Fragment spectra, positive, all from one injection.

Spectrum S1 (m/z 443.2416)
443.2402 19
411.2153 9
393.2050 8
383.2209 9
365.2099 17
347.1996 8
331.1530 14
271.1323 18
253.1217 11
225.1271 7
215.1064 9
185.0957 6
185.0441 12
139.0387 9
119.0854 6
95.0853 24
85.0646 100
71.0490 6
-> Tentative composition C26H35O6+. Another ion of the same compound would help confirm this. Observed at 373 s.

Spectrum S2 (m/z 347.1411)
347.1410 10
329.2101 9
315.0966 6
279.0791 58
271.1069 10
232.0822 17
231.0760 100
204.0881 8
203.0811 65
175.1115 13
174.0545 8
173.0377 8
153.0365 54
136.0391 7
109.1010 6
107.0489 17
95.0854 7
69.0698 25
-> Assigned ions: 231.0760 C12H11N2O3+, 203.0811 C11H11N2O2+. C18H23N2O3S+; most likely C18H22N2O3S as [M+H]+. No structure assigned. Observed at 338 s.
Candidates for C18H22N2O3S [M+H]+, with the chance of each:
- CSC1NC(=O)C(=Cc2ccc(OCC=C(C)C)cc2)N(C)C1=O (in silico): 10%
- CSC1C(=O)NC(=Cc2ccc(OCC=C(C)C)cc2)C(=O)N1C (in silico): 4%
- none of these: 86%

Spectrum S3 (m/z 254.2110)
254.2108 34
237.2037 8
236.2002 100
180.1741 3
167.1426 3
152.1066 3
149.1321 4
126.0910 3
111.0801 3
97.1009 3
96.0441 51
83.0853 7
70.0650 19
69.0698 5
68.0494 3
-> The ion is C15H28NO2+. Observed at 349 s.

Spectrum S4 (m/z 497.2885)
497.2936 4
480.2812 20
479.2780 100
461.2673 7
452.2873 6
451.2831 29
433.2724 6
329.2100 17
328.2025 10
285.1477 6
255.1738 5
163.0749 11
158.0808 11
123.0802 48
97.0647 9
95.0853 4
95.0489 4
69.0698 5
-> The ion is C30H41O6+. Observed at 358 s.

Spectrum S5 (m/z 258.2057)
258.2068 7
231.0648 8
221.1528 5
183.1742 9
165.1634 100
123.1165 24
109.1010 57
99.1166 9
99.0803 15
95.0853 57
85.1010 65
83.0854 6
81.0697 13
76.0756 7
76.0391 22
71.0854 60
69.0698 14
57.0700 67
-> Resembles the [M+H-H2O]+ spectrum of 3-hydroxylauroyl glycine (CCCCCCCCCC(O)CC(=O)NCC(=O)O, m/z 256.1907); the precursor differs by +H2. Ion formula C14H28NO3+. The link is tentative. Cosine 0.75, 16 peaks. Observed at 337 s.

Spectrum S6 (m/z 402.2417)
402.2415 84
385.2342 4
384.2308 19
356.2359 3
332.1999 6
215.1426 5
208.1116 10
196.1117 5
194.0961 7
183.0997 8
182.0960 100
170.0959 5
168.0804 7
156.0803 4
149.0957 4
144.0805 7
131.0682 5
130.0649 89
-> Fragment formulas: 384.2308 C27H30NO+, 208.1116 C15H14N+, 194.0961 C14H12N+, 182.0960 C13H12N+, 144.0805 C10H10N+, 130.0649 C9H8N+. Tentative composition C27H32NO2+. Observed at 374 s.

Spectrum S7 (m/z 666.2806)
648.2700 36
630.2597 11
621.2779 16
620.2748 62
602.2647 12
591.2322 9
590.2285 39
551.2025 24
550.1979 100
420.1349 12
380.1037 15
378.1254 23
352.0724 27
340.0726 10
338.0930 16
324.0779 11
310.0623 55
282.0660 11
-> Best formula C35H40FN3O9 as [M+H]+; not identified further. Observed at 356 s.

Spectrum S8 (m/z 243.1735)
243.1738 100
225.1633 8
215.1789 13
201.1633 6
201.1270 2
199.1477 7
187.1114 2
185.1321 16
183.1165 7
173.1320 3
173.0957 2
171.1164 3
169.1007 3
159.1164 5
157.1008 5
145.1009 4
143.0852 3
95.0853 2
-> Main product ions: 225.1633 C17H21+, 215.1789 C16H23+, 201.1633 C15H21+, 199.1477 C15H19+, 185.1321 C14H17+, 183.1165 C14H15+. The ion is C17H23O+. Observed at 353 s.

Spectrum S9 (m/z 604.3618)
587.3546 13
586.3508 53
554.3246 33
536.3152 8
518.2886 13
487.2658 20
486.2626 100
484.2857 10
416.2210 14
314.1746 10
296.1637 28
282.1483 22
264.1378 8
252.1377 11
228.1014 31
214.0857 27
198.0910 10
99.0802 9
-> Tentative composition C37H50NO6+. Observed at 359 s.

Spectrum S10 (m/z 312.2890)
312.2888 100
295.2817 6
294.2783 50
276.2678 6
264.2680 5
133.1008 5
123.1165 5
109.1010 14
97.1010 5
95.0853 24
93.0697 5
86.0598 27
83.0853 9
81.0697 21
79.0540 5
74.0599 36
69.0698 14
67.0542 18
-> Level 3: related to SPB 17:1;O2, with +C2H2 (+26.0157 Da). That gives C19H37NO2 ([M+H]+). Treat the relationship as a lead only. Observed at 366 s.

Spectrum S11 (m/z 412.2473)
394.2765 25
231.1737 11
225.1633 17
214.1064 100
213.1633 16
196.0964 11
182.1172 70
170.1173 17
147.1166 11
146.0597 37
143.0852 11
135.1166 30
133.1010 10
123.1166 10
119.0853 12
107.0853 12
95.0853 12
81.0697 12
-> Tentative composition C25H34NO4+. Observed at 344 s.

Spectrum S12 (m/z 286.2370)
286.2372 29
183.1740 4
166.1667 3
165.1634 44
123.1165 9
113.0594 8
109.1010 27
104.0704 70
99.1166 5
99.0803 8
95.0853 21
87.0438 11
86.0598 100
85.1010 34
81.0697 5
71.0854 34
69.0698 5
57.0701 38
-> C16H32NO3+; most likely C16H31NO3 as [M+H]+. No structure assigned. Likely class: Carboxylic acids and derivatives. Observed at 341 s.

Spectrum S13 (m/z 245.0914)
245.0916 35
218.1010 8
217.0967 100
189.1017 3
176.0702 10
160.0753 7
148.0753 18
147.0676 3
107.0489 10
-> The ion is C13H13N2O3+. May be an in-source fragment. Observed at 348 s.

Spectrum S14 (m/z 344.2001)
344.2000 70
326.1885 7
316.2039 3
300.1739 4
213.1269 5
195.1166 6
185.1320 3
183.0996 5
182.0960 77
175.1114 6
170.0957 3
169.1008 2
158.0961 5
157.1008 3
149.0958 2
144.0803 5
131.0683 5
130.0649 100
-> Peaks explained: 195.1166 C15H15+, 182.0960 C13H12N+, 130.0649 C9H8N+. The ion is C24H26NO+. Observed at 375 s.

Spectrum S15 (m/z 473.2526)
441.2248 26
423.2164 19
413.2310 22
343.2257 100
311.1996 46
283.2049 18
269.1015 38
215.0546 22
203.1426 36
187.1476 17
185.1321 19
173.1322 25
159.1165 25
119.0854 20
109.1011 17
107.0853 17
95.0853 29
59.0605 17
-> Assigned ions: 343.2257 C22H31O3+, 311.1996 C21H27O2+. The ion is C27H37O7+. Observed at 357 s.

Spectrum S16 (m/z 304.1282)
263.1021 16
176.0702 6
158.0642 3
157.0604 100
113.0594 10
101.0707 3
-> Tentative composition C15H18N3O4+. Observed at 363 s.

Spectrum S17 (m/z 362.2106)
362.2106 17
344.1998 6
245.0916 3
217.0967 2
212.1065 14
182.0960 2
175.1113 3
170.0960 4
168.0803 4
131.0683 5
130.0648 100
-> Fragments: 344.1998 C24H26NO+, 212.1065 C14H14NO+, 170.0960 C12H12N+, 130.0648 C9H8N+. C24H28NO2+; most likely C24H27NO2 as [M+H]+. No structure assigned. Likely class: Indoles and derivatives. Observed at 375 s.
Candidates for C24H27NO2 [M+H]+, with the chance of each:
- CC12c3[nH]c4ccccc4c3CC1CCC1(O)C3=CC(=O)CC3CCC12C (in silico): 9%
- CC12c3[nH]c4ccccc4c3CC1C=CC1(O)C3=CCCOC3CCC12C (in silico): 3%
- none of these: 88%

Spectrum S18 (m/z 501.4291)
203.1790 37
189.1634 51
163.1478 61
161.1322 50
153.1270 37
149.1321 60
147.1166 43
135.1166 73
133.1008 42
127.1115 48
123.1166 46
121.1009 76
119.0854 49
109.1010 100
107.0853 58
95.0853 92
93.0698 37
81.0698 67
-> Fragments: 109.1010 C8H13+, 95.0853 C7H11+. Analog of Uvaol (CC1CCC2(CO)CCC3(C)C(=CCC4C5(C)CCC(O)C(C)(C)C5CCC43C)C2C1C); mass difference +58.0419, +C3H6O. Ion C33H57O3+, neutral C33H56O3. Treat the relationship as a lead only. Observed at 349 s.

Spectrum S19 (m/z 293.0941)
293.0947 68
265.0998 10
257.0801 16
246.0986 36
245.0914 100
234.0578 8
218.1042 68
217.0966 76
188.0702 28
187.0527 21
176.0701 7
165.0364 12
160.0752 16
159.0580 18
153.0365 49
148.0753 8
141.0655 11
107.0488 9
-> C14H17N2O3S+; most likely C14H16N2O3S as [M+H]+. No structure assigned. Observed at 363 s.
Candidates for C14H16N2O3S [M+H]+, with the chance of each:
- CSC1C(=O)N(C)C(=Cc2ccc(O)cc2)C(=O)N1C (in silico): 15%
- none of these: 85%

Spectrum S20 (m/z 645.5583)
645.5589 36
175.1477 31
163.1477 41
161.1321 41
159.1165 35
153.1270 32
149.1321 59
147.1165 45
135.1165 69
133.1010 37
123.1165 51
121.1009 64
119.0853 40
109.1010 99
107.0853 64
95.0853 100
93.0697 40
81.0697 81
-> Peaks explained: 135.1165 C10H15+, 121.1009 C9H13+, 109.1010 C8H13+, 107.0853 C8H11+, 95.0853 C7H11+, 81.0697 C6H9+. Formula only (level 4): ion C45H73O2+; adduct uncertain. Observed at 369 s.

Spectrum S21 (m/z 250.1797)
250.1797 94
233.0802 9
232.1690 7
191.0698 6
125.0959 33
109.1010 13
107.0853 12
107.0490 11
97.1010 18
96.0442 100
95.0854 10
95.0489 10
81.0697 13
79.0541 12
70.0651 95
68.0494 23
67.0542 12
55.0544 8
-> Fragment formulas: 96.0442 C5H6NO+, 70.0651 C4H8N+. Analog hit: *N1C=CCC1 with * = one 11:1;O3 acyl chain | [M+H-H2O]+ | delta -15.9949 | -O. Ion formula C15H24NO2+. The link is tentative. Observed at 377 s.

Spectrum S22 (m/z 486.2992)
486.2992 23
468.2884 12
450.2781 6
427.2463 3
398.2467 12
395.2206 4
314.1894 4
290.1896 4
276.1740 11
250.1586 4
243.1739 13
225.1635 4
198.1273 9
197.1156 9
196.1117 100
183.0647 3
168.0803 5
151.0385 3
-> The ion is C32H40NO3+. Observed at 346 s.

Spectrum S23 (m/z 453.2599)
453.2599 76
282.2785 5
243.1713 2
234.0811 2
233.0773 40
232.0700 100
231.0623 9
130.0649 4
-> C26H38NaO5+; most likely C26H38O5 as [M+Na]+. No structure assigned. Observed at 368 s.
Candidates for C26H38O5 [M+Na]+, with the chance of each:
- COC(=O)C1=C(C)C(C)(CC=C(C)CCC=C(C)CCC2OC2(C)C)C(=O)C(C)=C1O: 21%
- C=C1CCC(O)C(C)(C)C1CCC(C)=CCC1(C)C(=O)C(C)=C(O)C(C(=O)OC)=C1C: 5%
- COc1cc(C=CCO)cc(OC)c1OCC=C(C)CCC=C(C)CCC1OC1(C)C (in silico): 3%
- none of these: 71%

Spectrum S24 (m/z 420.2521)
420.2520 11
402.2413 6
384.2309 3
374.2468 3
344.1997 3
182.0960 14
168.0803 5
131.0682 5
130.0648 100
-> Main product ions: 402.2413 C27H32NO2+, 182.0960 C13H12N+, 130.0648 C9H8N+. C27H34NO3+; most likely C27H33NO3 as [M+H]+. No structure assigned. Observed at 373 s.
Candidates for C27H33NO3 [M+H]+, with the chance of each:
- 13-Desoxypaxilline, CC(C)(O)C1OC2CCC3(C)C(CCC4Cc5c([nH]c6ccccc56)C43C)C2=CC1=O: 8%
- CC(C)C1OC2CCC3(C)C(O)(CCC4Cc5c([nH]c6ccccc56)C43C)C2=CC1=O (in silico): 4%
- none of these: 88%

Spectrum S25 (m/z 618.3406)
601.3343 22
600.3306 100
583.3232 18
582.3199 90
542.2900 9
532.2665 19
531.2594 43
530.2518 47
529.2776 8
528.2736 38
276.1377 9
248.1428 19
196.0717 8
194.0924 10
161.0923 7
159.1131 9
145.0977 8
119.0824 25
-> Fragment formulas: 600.3306 C37H46NO6+, 582.3199 C37H44NO5+, 530.2518 C32H36NO6+, 528.2736 C33H38NO5+. C37H48NO7+; most likely C37H47NO7 as [M+H]+. No structure assigned. Observed at 362 s.

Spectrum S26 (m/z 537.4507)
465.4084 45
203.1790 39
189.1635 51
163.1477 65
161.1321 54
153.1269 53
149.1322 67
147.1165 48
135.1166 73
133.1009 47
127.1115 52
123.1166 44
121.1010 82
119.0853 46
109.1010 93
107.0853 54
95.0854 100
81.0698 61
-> Tentative composition C33H61O5+. Another ion of the same compound would help confirm this. Observed at 348 s.

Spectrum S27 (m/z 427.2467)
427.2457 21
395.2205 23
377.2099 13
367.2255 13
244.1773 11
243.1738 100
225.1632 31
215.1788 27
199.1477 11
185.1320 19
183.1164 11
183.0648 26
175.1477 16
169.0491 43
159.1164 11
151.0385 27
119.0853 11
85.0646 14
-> The ion is C26H35O5+. Observed at 362 s.

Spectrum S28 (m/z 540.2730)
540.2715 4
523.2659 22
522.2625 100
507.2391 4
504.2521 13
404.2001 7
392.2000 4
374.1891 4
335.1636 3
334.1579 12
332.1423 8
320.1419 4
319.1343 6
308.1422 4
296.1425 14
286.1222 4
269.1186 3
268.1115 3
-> The ion is best explained as C34H38NO5+. Observed at 350 s.

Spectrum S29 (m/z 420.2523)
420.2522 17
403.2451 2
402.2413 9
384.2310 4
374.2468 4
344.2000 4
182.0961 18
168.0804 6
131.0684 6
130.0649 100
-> Peaks explained: 402.2413 C27H32NO2+, 182.0961 C13H12N+, 168.0804 C12H10N+, 130.0649 C9H8N+. C27H34NO3+; most likely C27H33NO3 as [M+H]+. No structure assigned. Observed at 344 s.
Candidates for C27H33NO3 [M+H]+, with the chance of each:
- 13-Desoxypaxilline, CC(C)(O)C1OC2CCC3(C)C(CCC4Cc5c([nH]c6ccccc56)C43C)C2=CC1=O: 8%
- CC(C)C1OC2CCC3(C)C(O)(CCC4Cc5c([nH]c6ccccc56)C43C)C2=CC1=O (in silico): 4%
- none of these: 88%

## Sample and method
Organism listed for the study: Alternaria
Acquired on: Q Exactive
Preparation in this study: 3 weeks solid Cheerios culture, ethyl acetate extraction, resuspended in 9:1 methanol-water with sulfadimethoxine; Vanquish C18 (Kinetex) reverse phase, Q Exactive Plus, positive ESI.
Time: 3 weeks
Extract: ethyl acetate
Material: fungal culture extract
Method: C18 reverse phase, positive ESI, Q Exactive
Title: Chemical and Genetic Fungal Diversity
Tags: LCMS, ALTERNARIA
MassIVE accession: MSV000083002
